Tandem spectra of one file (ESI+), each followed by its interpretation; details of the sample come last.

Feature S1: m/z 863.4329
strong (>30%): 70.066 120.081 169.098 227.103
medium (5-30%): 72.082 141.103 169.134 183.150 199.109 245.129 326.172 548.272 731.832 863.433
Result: Likely formula C43H58N8O11 ([M+H]+, ion C43H59N8O11+). It comes off at 664 s.

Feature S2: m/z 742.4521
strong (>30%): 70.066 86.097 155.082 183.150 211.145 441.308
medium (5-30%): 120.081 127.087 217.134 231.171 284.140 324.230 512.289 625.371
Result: Likely formula C38H59N7O8 ([M+H]+, ion C38H60N7O8+). It comes off at 665 s.
Chance of each structure for C38H59N7O8 [M+H]+: CCC(C)C(NC(=O)C(NC(=O)C1CCCN1C(=O)C(Cc1ccccc1)NC(=O)C1CCCN1C(=O)CN)C(C)CC)C(=O)NC(C(=O)O)C(C)C, p=48%; CCC(C)C(NC(=O)C1CCCN1C(=O)C(Cc1ccccc1)NC(=O)C1CCCN1C(=O)CN)C(=O)NC(CC(C)C)C(=O)NC(C(=O)O)C(C)C, p=12%; none of these, p=40%

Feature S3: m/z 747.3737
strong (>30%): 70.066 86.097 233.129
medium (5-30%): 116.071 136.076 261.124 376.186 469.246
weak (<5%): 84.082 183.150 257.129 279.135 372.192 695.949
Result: Peaks explained: 261.124 C14H17N2O3+, 233.129 C13H17N2O2+, 136.076 C8H10NO+, 116.071 C5H10NO2+, 86.097 C5H12N+, 70.066 C4H8N+. Likely formula C39H50N6O9 ([M+H]+, ion C39H51N6O9+). Likely class: Polypeptides. It comes off at 665 s.
Chance of each structure for C39H50N6O9 [M+H]+: CC(C)CC(NC(=O)C(Cc1ccccc1)NC(=O)C1CCC(=O)N1)C(=O)N1CCCC1C(=O)NC(Cc1ccc(O)cc1)C(=O)N1CCCC1C(=O)O (in silico), p=10%; none of these, p=90%

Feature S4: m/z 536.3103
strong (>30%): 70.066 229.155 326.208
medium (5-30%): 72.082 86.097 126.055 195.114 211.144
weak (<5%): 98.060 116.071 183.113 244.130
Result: Assigned ions: 326.208 C16H28N3O4+, 70.066 C4H8N+. Likely formula C26H41N5O7 ([M+H]+, ion C26H42N5O7+). It comes off at 671 s.
Chance of each structure for C26H41N5O7 [M+H]+: CC(C)CC(NC(=O)C1CCCN1C(=O)C1CCCN1C(=O)C(NC(=O)C1CCC(=O)N1)C(C)C)C(=O)O (in silico), p=8%; CCC(C)C(NC(=O)C1CCCN1C(=O)C1CCCN1C(=O)C(NC(=O)C1CCC(=O)N1)C(C)C)C(=O)O (in silico), p=5%; none of these, p=87%

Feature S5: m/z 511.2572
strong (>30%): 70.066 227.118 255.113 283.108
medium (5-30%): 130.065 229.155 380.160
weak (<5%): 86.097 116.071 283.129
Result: Likely formula C27H34N4O6 ([M+H]+, ion C27H35N4O6+). It comes off at 677 s.

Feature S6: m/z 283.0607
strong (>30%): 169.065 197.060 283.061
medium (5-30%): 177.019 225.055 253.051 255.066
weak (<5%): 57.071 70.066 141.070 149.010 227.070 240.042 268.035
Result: The ion is C16H11O5+. It comes off at 683 s.

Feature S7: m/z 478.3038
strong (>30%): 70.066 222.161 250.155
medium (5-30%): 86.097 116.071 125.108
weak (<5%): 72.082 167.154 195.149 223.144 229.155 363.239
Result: The ion is C24H40N5O5+. Likely class: Polypeptides. It comes off at 685 s.

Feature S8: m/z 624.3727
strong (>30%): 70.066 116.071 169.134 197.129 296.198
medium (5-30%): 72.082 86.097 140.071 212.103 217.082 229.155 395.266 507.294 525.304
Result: Likely formula C29H49N7O8 ([M+H]+, ion C29H50N7O8+). Likely class: Carboxylic acids and derivatives. It comes off at 688 s.
Chance of each structure for C29H49N7O8 [M+H]+: CC(C)C1NC(=O)C(C(C)C)NC(=O)C(C(C)C)NC(=O)C2CCCN2C(=O)C(C(C)O)NC(=O)C(CCC(N)=O)NC1=O (in silico), p=13%; none of these, p=87%

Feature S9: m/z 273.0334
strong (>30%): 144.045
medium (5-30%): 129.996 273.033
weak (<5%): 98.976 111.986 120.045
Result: The ion is C13H9N2O3S+. Likely class: Indoles and derivatives. It comes off at 690 s.

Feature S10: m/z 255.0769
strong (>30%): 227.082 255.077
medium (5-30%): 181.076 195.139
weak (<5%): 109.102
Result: Fragments: 227.082 C13H11N2O2+, 181.076 C12H9N2+. Likely formula C14H10N2O3 ([M+H]+, ion C14H11N2O3+). It comes off at 706 s.
Chance of each structure for C14H10N2O3 [M+H]+: 9H-Pyrido(3,4-b)indole-3-carboxylic acid, 1-acetyl-, CC(=O)c1nc(C(=O)O)cc2c1[nH]c1ccccc12, p=10%; O=C(O)c1cc2c([nH]c3ccccc32)c(C=CO)n1 (in silico), p=5%; 5-methyl-4-oxo-1H-1,10-phenanthroline-2-carboxylic acid, Cc1cc2cccnc2c2[nH]c(C(=O)O)cc(=O)c12, p=3%; none of these, p=82%

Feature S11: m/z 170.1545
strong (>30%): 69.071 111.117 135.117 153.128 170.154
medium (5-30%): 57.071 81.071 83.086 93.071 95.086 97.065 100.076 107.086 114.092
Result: The ion is C10H20NO+. It comes off at 710 s.

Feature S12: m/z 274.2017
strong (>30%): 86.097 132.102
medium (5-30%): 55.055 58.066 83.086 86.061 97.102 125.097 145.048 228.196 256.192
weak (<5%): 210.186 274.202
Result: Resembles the [M+H]+ spectrum of 3-hydroxylauroyl leucine (CCCCCCCCCC(O)CC(=O)NC(CC(C)C)C(=O)O, m/z 330.2639); the precursor differs by -C4H8. 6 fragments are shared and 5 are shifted. So [M+H]+ of C14H27NO4. Likely change: C4H8 fewer (shorter chain). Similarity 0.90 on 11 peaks. It comes off at 718 s.

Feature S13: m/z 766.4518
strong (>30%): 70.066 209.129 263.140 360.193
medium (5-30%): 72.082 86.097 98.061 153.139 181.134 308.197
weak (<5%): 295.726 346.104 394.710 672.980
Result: Peaks explained: 360.193 C19H26N3O4+, 263.140 C14H19N2O3+, 70.066 C4H8N+. Likely formula C40H59N7O8 ([M+H]+, ion C40H60N7O8+). It comes off at 720 s.

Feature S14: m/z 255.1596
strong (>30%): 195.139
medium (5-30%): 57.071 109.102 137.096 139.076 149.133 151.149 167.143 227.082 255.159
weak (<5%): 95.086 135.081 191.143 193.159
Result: The ion is C14H23O4+. It comes off at 721 s.

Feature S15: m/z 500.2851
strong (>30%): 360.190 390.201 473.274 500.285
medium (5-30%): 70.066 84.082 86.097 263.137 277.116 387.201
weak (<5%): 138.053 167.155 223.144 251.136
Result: Precursor ion composition C24H37F3N5O3+; no structure assigned. It comes off at 736 s.

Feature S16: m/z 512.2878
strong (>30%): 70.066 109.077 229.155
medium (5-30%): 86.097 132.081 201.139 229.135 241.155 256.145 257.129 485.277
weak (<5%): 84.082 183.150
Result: Likely formula C27H37N5O5 ([M+H]+, ion C27H38N5O5+). It comes off at 740 s.

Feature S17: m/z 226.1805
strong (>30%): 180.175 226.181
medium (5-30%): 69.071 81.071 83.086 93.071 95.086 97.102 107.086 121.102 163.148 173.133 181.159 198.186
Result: The ion is C13H24NO2+. It comes off at 741 s.

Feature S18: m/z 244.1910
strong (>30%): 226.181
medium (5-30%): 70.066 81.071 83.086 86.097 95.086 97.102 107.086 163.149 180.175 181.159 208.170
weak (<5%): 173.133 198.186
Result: Fragments: 226.181 C13H24NO2+, 180.175 C12H22N+. Likely formula C13H25NO3 ([M+H]+, ion C13H26NO3+). Likely class: Fatty Acyls. It comes off at 741 s.
Chance of each structure for C13H25NO3 [M+H]+: 13-amino-13-oxotridecanoic acid, NC(=O)CCCCCCCCCCCC(=O)O (in silico), p=21%; none of these, p=79%

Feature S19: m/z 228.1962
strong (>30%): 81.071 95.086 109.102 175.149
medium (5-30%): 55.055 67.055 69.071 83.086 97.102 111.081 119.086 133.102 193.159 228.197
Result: Peaks explained: 109.102 C8H13+, 95.086 C7H11+. The ion is C13H26NO2+. Likely class: Fatty Acyls. It comes off at 746 s.

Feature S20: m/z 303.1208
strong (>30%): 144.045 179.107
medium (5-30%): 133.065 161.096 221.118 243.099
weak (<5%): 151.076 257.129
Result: Fragment formulas: 179.107 C11H15O2+, 133.065 C9H9O+. Likely formula C15H20O5 ([M+Na]+, ion C15H20NaO5+). It comes off at 746 s.
Chance of each structure for C15H20O5 [M+Na]+: CCOc1ccc(C(OC(C)=O)C(C)OC(C)=O)cc1 (in silico), p=11%; (5-acetyloxy-2-methoxy-3,4,6-trimethylphenyl)methyl acetate, COc1c(C)c(C)c(OC(C)=O)c(C)c1COC(C)=O, p=8%; 2-(2-acetyloxy-4-ethyl-5-methoxyphenyl)ethyl acetate, CCc1cc(OC(C)=O)c(CCOC(C)=O)cc1OC, p=4%; (4-acetyl-2,6-diethoxyphenyl)methyl acetate, CCOc1cc(C(C)=O)cc(OCC)c1COC(C)=O, p=3%; none of these, p=74%

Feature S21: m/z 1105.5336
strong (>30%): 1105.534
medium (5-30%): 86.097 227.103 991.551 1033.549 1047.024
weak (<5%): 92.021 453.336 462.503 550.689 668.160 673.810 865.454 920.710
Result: The ion is C55H74N10NaO13+. Another ion of the same compound would help confirm this. It comes off at 764 s.

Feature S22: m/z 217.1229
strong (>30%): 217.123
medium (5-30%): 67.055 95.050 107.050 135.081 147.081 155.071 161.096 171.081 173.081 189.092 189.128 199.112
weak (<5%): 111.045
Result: Peaks explained: 189.092 C12H13O2+, 161.096 C11H13O+, 135.081 C9H11O+, 95.050 C6H7O+. The ion is C14H17O2+. Possibly formed in the source. It comes off at 774 s.

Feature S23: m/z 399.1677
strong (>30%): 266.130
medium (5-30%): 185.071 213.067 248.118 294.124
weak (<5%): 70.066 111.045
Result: Likely formula C20H22N4O5 ([M+H]+, ion C20H23N4O5+). It comes off at 777 s.
Chance of each structure for C20H22N4O5 [M+H]+: CC(C)C(NC(=O)c1cc2c(cn1)[nH]c1ccccc12)C(=O)NC(CO)C(=O)O (in silico), p=21%; none of these, p=79%

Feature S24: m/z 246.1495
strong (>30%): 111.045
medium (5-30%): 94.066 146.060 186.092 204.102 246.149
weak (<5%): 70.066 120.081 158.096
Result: Likely formula C15H19NO2 ([M+H]+, ion C15H20NO2+). It comes off at 781 s.

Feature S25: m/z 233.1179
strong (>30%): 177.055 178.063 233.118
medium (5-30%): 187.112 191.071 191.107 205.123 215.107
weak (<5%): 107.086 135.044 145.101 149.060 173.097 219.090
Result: Fragment formulas: 191.071 C11H11O3+, 177.055 C10H9O3+. The ion is C14H17O3+. It comes off at 783 s.

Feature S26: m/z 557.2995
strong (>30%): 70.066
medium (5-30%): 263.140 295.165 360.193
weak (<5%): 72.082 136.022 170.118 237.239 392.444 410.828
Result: Likely formula C29H40N4O7 ([M+H]+, ion C29H41N4O7+). Likely class: Polypeptides. It comes off at 786 s.

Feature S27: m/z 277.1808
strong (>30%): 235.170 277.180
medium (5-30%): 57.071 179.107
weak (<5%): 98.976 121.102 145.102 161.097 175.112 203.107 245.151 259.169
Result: Fragments: 235.170 C15H23O2+, 179.107 C11H15O2+, 57.071 C4H9+. The ion is C17H25O3+. It comes off at 787 s.

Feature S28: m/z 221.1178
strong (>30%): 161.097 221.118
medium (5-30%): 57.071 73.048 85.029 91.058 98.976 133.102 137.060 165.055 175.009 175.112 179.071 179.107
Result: The ion is C13H17O3+. It comes off at 793 s.

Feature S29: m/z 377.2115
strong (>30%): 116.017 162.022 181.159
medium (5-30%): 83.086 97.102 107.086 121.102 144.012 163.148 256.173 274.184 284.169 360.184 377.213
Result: Likely formula C17H32N2O5S ([M+H]+, ion C17H33N2O5S+). Likely class: Carboxylic acids and derivatives. It comes off at 804 s.
Chance of each structure for C17H32N2O5S [M+H]+: CCCCCCCCCC(O)CC(=O)NC(CS)C(=O)NCC(=O)O (in silico), p=10%; none of these, p=90%

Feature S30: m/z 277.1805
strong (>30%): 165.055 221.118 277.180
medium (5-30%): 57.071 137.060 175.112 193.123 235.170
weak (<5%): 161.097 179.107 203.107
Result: Peaks explained: 221.118 C13H17O3+, 165.055 C9H9O3+. The ion is C17H25O3+. It comes off at 807 s.

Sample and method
Source: Pseudomonas baetica
MS platform: Q Exactive
Preparation in this study: Strains cultured, extracted and analyzed by LC-MS/MS on a Q Exactive.
Strain: 04-6(1)
Project: Tiny Earth JGI strains Batch 1
MassIVE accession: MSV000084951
